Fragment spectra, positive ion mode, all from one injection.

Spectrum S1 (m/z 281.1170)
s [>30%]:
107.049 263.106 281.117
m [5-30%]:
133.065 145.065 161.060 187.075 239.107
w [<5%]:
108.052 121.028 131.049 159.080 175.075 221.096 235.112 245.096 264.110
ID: The ion is C18H17O3+. Confidence 1.00. Observed at 3.3 min.
Fragment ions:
- 281.117 C18H17O3+ (precursor)
- 263.106 C18H15O2+ (H2O lost)
- 239.107 C16H15O2+ (C2H2O lost)
- 235.112 C17H15O+ (CH2O2 lost)
- 187.075 C12H11O2+ (C6H6O lost)
- 161.060 C10H9O2+ (C8H8O lost)
- 159.080 C11H11O+ (C7H6O2 lost)
- 145.065 C10H9O+ (C8H8O2 lost)
- 133.065 C9H9O+ (C9H8O2 lost)
- 107.049 C7H7O+ (C11H10O2 lost)

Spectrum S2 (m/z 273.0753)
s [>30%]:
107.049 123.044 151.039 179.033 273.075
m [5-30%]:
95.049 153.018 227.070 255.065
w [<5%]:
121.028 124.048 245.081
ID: Level 3: related to the [M+H]+ ion of Dihydrodaidzein, O=C1c2ccc(O)cc2OCC1c1ccc(O)cc1, with +O (+15.9949 Da). 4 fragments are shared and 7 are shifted. Formula C15H12O5, [M+H]+. Reads as an extra oxygen (hydroxylated or oxidized form). The scaffold is a hypothesis. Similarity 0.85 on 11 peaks. Observed at 4.0 min.
Fragment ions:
- 273.075 C15H13O5+ (precursor)
- 255.065 C15H11O4+ (H2O lost)
- 245.081 C14H13O4+ (CO lost)
- 227.070 C14H11O3+ (CH2O2 lost)
- 179.033 C9H7O4+ (C6H6O lost)
- 153.018 C7H5O4+ (C8H8O lost)
- 151.039 C8H7O3+ (C7H6O2 lost)
- 123.044 C7H7O2+ (C8H6O3 lost)
- 121.028 C7H5O2+ (C8H8O3 lost)
- 107.049 C7H7O+ (C8H6O4 lost)
- 95.049 C6H7O+ (C9H6O4 lost)

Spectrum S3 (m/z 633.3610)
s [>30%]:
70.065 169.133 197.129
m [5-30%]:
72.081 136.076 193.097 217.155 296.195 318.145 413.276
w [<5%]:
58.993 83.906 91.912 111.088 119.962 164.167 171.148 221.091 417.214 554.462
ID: Ion C31H49N6O8+, likely [M+H]+ of C31H48N6O8; structure open. Class: Polypeptides. Confidence 0.94. Observed at 3.1 min.
Candidates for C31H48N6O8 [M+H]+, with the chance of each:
- CC(C)C(NC(=O)C(NC(=O)C(NC(=O)C1CCCN1C(=O)C(Cc1ccc(O)cc1)NC(=O)CN)C(C)C)C(C)C)C(=O)O (in silico), p=0.22
- something else, p=0.78
Fragment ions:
- 413.276 C20H37N4O5+
- 318.145 C16H20N3O4+
- 221.091 C11H13N2O3+
- 217.155 C10H21N2O3+
- 197.129 C10H17N2O2+
- 193.097 C10H13N2O2+
- 171.148 C9H19N2O+
- 169.133 C9H17N2O+
- 136.076 C8H10NO+
- 72.081 C4H10N+
- 70.065 C4H8N+

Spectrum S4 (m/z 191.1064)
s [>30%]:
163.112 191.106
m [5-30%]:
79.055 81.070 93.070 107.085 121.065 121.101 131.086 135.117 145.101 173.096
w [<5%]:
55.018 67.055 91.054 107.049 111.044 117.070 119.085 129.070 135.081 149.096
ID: The ion is C12H15O2+. Confidence 1.00. Observed at 3.5 min.
Candidates, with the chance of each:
- CCC=Cc1oc(O)c2c1CCC=C2 as [M+H]+, p=0.09
- O=C1CC2CCC(=O)C2CC=CCCO1 as [M+H-H2O]+, p=0.05
- O=C(O)CCCCCCC1=CC=CC1=O as [M+H-H2O]+ (in silico), p=0.04
- something else, p=0.82
Fragment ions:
- 191.106 C12H15O2+ (precursor)
- 173.096 C12H13O+ (H2O lost)
- 163.112 C11H15O+ (CO lost)
- 149.096 C10H13O+ (C2H2O lost)
- 145.101 C11H13+ (CH2O2 lost)
- 135.117 C10H15+ (C2O2 lost)
- 135.081 C9H11O+ (C3H4O lost)
- 131.086 C10H11+ (C2H4O2 lost)
- 129.070 C10H9+ (C2H6O2 lost)
- 121.101 C9H13+ (C3H2O2 lost)
- 121.065 C8H9O+ (C4H6O lost)
- 119.085 C9H11+ (C3H4O2 lost)
- 117.070 C9H9+ (C3H6O2 lost)
- 111.044 C6H7O2+ (C6H8 lost)
- 107.085 C8H11+ (C4H4O2 lost)
- 107.049 C7H7O+ (C5H8O lost)
- 93.070 C7H9+ (C5H6O2 lost)
- 91.054 C7H7+ (C5H8O2 lost)
- 81.070 C6H9+ (C6H6O2 lost)
- 79.055 C6H7+ (C6H8O2 lost)
- 67.055 C5H7+ (C7H8O2 lost)
- 55.018 C3H3O+ (C9H12O lost)

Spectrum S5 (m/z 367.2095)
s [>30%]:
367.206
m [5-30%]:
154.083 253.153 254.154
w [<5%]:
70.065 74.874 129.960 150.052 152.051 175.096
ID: Unassigned. Observed at 2.9 min.

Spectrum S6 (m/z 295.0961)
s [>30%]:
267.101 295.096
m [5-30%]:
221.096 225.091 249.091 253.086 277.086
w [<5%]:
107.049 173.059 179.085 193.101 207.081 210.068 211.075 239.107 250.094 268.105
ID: The ion is C18H15O4+. Confidence 1.00. Observed at 3.4 min.
Fragment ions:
- 295.096 C18H15O4+ (precursor)
- 277.086 C18H13O3+ (H2O lost)
- 267.101 C17H15O3+ (CO lost)
- 253.086 C16H13O3+ (C2H2O lost)
- 249.091 C17H13O2+ (CH2O2 lost)
- 225.091 C15H13O2+ (C3H2O2 lost)
- 221.096 C16H13O+ (C2H2O3 lost)
- 207.081 C15H11O+ (C3H4O3 lost)
- 107.049 C7H7O+ (C11H8O3 lost)

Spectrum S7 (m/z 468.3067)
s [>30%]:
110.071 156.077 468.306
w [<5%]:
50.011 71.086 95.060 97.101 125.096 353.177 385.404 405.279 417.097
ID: The ion is C24H42N3O6+. Class: Carboxylic acids and derivatives. Confidence 1.00. Observed at 3.6 min.
Fragment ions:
- 468.306 C24H42N3O6+ (precursor)
- 156.077 C6H10N3O2+
- 110.071 C5H8N3+

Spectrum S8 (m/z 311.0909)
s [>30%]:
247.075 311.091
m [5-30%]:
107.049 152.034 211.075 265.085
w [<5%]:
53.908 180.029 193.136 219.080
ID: The ion is C18H15O5+. Confidence 0.95. Observed at 3.2 min.
Fragment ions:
- 311.091 C18H15O5+ (precursor)
- 265.085 C17H13O3+ (CH2O2 lost)
- 247.075 C17H11O2+ (CH2O2 + H2O lost)
- 219.080 C16H11O+ (C2H4O4 lost)
- 211.075 C14H11O2+ (C4H4O3 lost)
- 107.049 C7H7O+

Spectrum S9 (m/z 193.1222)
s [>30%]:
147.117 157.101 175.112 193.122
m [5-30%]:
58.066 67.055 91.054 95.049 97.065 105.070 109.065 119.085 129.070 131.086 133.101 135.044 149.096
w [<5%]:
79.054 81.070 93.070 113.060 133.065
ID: The ion is C12H17O2+. Confidence 1.00. Observed at 3.4 min.
Fragment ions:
- 193.122 C12H17O2+ (precursor)
- 175.112 C12H15O+ (H2O lost)
- 157.101 C12H13+ (2 H2O lost)
- 149.096 C10H13O+ (C2H4O lost)
- 147.117 C11H15+ (CH2O2 lost)
- 135.044 C8H7O2+ (C4H10 lost)
- 133.101 C10H13+ (C2H4O2 lost)
- 131.086 C10H11+ (C2H6O2 lost)
- 129.070 C10H9+ (C2H8O2 lost)
- 119.085 C9H11+ (C3H6O2 lost)
- 113.060 C6H9O2+ (C6H8 lost)
- 109.065 C7H9O+ (C5H8O lost)
- 105.070 C8H9+ (C4H8O2 lost)
- 97.065 C6H9O+ (C6H8O lost)
- 95.049 C6H7O+ (C6H10O lost)
- 91.054 C7H7+ (C5H10O2 lost)
- 79.054 C6H7+ (C6H10O2 lost)
- 67.055 C5H7+ (C7H10O2 lost)

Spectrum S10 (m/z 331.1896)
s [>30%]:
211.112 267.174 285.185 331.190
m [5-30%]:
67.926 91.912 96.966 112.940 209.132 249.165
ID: Ion C20H27O4+, likely [M+H]+ of C20H26O4; structure open. Confidence 0.74. Observed at 3.8 min.
Candidates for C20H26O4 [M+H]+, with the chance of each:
- 15-Hydroxy-7-oxodehydroabietic acid, CC(C)(O)c1ccc2c(c1)C(=O)CC1C(C)(C(=O)O)CCCC21C, p=0.15
- CC(C)c1ccc2c(c1)C(=O)CC1C(C)(C(=O)O)CCC(O)C21C, p=0.05
- something else, p=0.80
Fragment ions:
- 331.190 C20H27O4+ (precursor)
- 285.185 C19H25O2+ (CH2O2 lost)
- 267.174 C19H23O+ (CH2O2 + H2O lost)
- 211.112 C15H15O+ (C5H12O3 lost)
- 209.132 C16H17+ (C4H10O4 lost)

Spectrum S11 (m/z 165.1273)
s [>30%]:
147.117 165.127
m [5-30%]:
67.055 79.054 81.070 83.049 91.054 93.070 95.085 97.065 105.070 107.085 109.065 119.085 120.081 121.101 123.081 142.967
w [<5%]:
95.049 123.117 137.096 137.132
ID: Level 4: C11H17O+. Observed at 3.3 min.
Fragment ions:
- 165.127 C11H17O+ (precursor)
- 147.117 C11H15+ (H2O lost)
- 123.081 C8H11O+ (C3H6 lost)
- 121.101 C9H13+ (C2H4O lost)
- 119.085 C9H11+ (C2H6O lost)
- 109.065 C7H9O+ (C4H8 lost)
- 107.085 C8H11+ (C3H6O lost)
- 105.070 C8H9+ (C3H8O lost)
- 97.065 C6H9O+ (C5H8 lost)
- 95.085 C7H11+ (C4H6O lost)
- 93.070 C7H9+ (C4H8O lost)
- 91.054 C7H7+ (C4H10O lost)
- 83.049 C5H7O+ (C6H10 lost)
- 81.070 C6H9+ (C5H8O lost)
- 79.054 C6H7+ (C5H10O lost)
- 67.055 C5H7+ (C6H10O lost)

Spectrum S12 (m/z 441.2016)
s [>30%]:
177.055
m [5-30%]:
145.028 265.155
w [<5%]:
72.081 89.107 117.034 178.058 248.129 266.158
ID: C24H28N2O6, seen as [M+H]+. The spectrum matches Diferuloyl putrescine, COc1cc(C=CC(=O)NCCCCNC(=O)C=Cc2ccc(O)c(OC)c2)ccc1O (MSI level 2). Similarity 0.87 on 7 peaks. Observed at 3.7 min.
Fragment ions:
- 265.155 C14H21N2O3+ (*NCCCCNC(=O)C=Cc1ccc(O)c(OC)c1)
- 248.129 C14H18NO3+ (*CCCCNC(=O)C=Cc1ccc(O)c(OC)c1)
- 177.055 C10H9O3+ feruloyl acylium
- 145.028 C9H5O2+
- 117.034 C8H5O+

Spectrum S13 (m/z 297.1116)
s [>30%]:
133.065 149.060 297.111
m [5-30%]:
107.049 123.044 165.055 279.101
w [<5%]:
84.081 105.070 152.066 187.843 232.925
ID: The ion is C18H17O4+. Confidence 1.00. Observed at 3.6 min.
Fragment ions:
- 297.111 C18H17O4+ (precursor)
- 279.101 C18H15O3+ (H2O lost)
- 165.055 C9H9O3+ (C9H8O lost)
- 149.060 C9H9O2+ (C9H8O2 lost)
- 133.065 C9H9O+ (C9H8O3 lost)
- 123.044 C7H7O2+ (C11H10O2 lost)
- 107.049 C7H7O+ (C11H10O3 lost)
- 105.070 C8H9+ (C10H8O4 lost)

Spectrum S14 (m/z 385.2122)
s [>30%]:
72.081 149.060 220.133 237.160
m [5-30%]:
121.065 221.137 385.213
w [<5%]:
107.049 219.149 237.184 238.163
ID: The ion is C22H29N2O4+. Confidence 0.98. Observed at 3.5 min.
Fragment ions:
- 385.213 C22H29N2O4+ (precursor)
- 237.160 C13H21N2O2+ (C9H8O2 lost)
- 220.133 C13H18NO2+ (C9H11NO2 lost)
- 219.149 C13H19N2O+ (C9H10O3 lost)
- 149.060 C9H9O2+
- 121.065 C8H9O+
- 72.081 C4H10N+

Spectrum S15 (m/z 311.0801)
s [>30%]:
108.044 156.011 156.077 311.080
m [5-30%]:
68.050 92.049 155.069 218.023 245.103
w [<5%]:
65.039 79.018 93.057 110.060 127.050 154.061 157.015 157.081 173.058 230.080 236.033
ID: [M+H]+ of Sulfadimethoxine (C12H14N4O4S); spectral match. COc1cc(NS(=O)(=O)c2ccc(N)cc2)nc(OC)n1. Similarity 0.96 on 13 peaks. Observed at 3.6 min.
Fragment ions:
- 311.080 C12H15N4O4S+ (precursor)
- 245.103 C12H13N4O2+ (H2O2S lost)
- 218.023 C6H8N3O4S+ (*S(=O)(=O)Nc1cc(OC)nc(OC)n1)
- 156.077 C6H10N3O2+ (*Nc1cc(OC)nc(OC)n1)
- 156.011 C6H6NO2S+ (*S(=O)(=O)c1ccc(N)cc1)
- 154.061 C6H8N3O2+ (*Nc1cc(OC)nc(OC)n1)
- 127.050 C5H7N2O2+ (C7H8N2O2S lost)
- 110.060 C6H8NO+
- 108.044 C6H6NO+
- 92.049 C6H6N+ (*c1ccc(N)cc1)
- 65.039 C5H5+

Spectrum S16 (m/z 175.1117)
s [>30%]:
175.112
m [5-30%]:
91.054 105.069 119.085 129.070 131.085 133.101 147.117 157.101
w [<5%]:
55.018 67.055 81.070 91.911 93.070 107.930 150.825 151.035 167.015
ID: The ion is C12H15O+. Confidence 1.00. Observed at 3.4 min.
Fragment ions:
- 175.112 C12H15O+ (precursor)
- 157.101 C12H13+ (H2O lost)
- 147.117 C11H15+ (CO lost)
- 133.101 C10H13+ (C2H2O lost)
- 131.085 C10H11+ (C2H4O lost)
- 129.070 C10H9+ (C2H6O lost)
- 119.085 C9H11+ (C3H4O lost)
- 105.069 C8H9+ (C4H6O lost)
- 93.070 C7H9+ (C5H6O lost)
- 91.054 C7H7+ (C5H8O lost)
- 81.070 C6H9+ (C6H6O lost)
- 67.055 C5H7+ (C7H8O lost)
- 55.018 C3H3O+ (C9H12 lost)

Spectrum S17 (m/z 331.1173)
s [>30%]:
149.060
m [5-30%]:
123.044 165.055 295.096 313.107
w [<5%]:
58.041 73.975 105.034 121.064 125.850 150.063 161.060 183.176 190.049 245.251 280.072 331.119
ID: Ion C18H19O6+, likely [M+H]+ of C18H18O6; structure open. Class: Furanoid lignans. Confidence 0.99. Observed at 3.0 min.
Candidates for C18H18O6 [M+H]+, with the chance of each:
- 3,4-bis[(3,4-dihydroxyphenyl)methyl]oxolan-2-one, O=C1OCC(Cc2ccc(O)c(O)c2)C1Cc1ccc(O)c(O)c1, p=0.13
- O=C1OCC(Cc2cc(O)cc(O)c2)C1Cc1cc(O)cc(O)c1 (in silico), p=0.06
- something else, p=0.81
Fragment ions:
- 331.119 C18H19O6+ (precursor)
- 313.107 C18H17O5+ (H2O lost)
- 295.096 C18H15O4+ (2 H2O lost)
- 165.055 C9H9O3+ (C9H10O3 lost)
- 149.060 C9H9O2+ (C9H10O4 lost)
- 123.044 C7H7O2+

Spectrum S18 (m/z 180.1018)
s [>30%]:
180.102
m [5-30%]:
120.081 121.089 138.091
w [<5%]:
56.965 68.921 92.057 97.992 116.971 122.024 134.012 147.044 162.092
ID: The ion is C10H14NO2+. Confidence 0.99. Observed at 3.2 min.
Fragment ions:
- 180.102 C10H14NO2+ (precursor)
- 162.092 C10H12NO+ (H2O lost)
- 138.091 C8H12NO+ (C2H2O lost)
- 122.024 C6H4NO2+ (C4H10 lost)
- 121.089 C8H11N+•
- 120.081 C8H10N+ (C2H4O2 lost)

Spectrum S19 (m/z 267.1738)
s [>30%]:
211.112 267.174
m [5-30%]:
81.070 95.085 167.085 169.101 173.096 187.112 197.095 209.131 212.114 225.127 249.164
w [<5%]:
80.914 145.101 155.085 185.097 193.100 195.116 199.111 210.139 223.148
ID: The ion is C19H23O+. Confidence 0.99. Observed at 3.8 min.
Fragment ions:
- 267.174 C19H23O+ (precursor)
- 249.164 C19H21+ (H2O lost)
- 225.127 C16H17O+ (C3H6 lost)
- 211.112 C15H15O+ (C4H8 lost)
- 209.131 C16H17+ (C3H6O lost)
- 197.095 C14H13O+ (C5H10 lost)
- 193.100 C15H13+ (C4H10O lost)
- 187.112 C13H15O+ (C6H8 lost)
- 173.096 C12H13O+ (C7H10 lost)
- 169.101 C13H13+ (C6H10O lost)
- 167.085 C13H11+ (C6H12O lost)
- 155.085 C12H11+ (C7H12O lost)
- 95.085 C7H11+ (C12H12O lost)
- 81.070 C6H9+ (C13H14O lost)

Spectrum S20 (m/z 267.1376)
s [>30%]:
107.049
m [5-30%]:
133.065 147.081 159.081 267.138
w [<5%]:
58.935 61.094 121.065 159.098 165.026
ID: The ion is C18H19O2+. Confidence 1.00. Observed at 3.7 min.
Fragment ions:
- 267.138 C18H19O2+ (precursor)
- 159.081 C11H11O+ (C7H8O lost)
- 147.081 C10H11O+ (C8H8O lost)
- 133.065 C9H9O+ (C9H10O lost)
- 121.065 C8H9O+ (C10H10O lost)
- 107.049 C7H7O+ (C11H12O lost)

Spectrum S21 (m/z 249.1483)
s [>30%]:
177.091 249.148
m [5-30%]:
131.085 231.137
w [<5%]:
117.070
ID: The ion is C15H21O3+. Confidence 1.00. Observed at 3.1 min.
Fragment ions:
- 249.148 C15H21O3+ (precursor)
- 231.137 C15H19O2+ (H2O lost)
- 177.091 C11H13O2+ (C4H8O lost)
- 131.085 C10H11+ (C5H10O3 lost)
- 117.070 C9H9+ (C6H12O3 lost)

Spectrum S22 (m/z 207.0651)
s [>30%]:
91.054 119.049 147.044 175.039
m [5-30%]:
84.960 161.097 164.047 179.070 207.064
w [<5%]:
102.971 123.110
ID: Level 2: Sinapic acid | C11H12O5 | [M+H-H2O]+ | COc1cc(C=CC(=O)O)cc(OC)c1O Isomers are not excluded. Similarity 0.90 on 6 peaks. Observed at 3.9 min.
Fragment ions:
- 207.064 C11H11O4+ (precursor)
- 179.070 C10H11O3+ (CO lost)
- 175.039 C10H7O3+ (CH4O lost)
- 147.044 C9H7O2+ coumaroyl acylium
- 119.049 C8H7O+ (C3H4O3 lost)
- 91.054 C7H7+ benzyl/tropylium

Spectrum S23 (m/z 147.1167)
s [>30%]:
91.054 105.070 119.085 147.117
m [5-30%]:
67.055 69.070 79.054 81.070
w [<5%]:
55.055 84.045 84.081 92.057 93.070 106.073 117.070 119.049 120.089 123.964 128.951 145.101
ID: The ion is C11H15+. Confidence 1.00. Observed at 3.3 min.
Fragment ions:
- 147.117 C11H15+ (precursor)
- 119.085 C9H11+ (C2H4 lost)
- 105.070 C8H9+ (C3H6 lost)
- 93.070 C7H9+ (C4H6 lost)
- 91.054 C7H7+ (C4H8 lost)
- 81.070 C6H9+ (C5H6 lost)
- 79.054 C6H7+ (C5H8 lost)
- 69.070 C5H9+ (C6H6 lost)
- 67.055 C5H7+ (C6H8 lost)

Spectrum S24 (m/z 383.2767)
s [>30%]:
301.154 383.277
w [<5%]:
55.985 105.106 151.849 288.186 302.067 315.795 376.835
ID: Unassigned. Observed at 3.7 min.

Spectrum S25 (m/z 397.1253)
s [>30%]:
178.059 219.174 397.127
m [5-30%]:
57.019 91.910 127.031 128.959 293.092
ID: No confident match or formula. Observed at 3.7 min.

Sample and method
Species: Mus musculus
MS platform: Q Exactive
Sample: material: feces; treatment: heat-killed Mycobacterium vaccae immunization (vs vehicle); social defeat: SD; time: day 48; method: C18 reverse phase, positive mode, Q Exactive; latitude and longitude as deposited: 40.10 N, 107.25 W; strain: C57BL/6N; setting: chronic disruption of rhythms
Project: ONR Primary - Stool
Tags: GNPS, stool, sleep, metabolomics
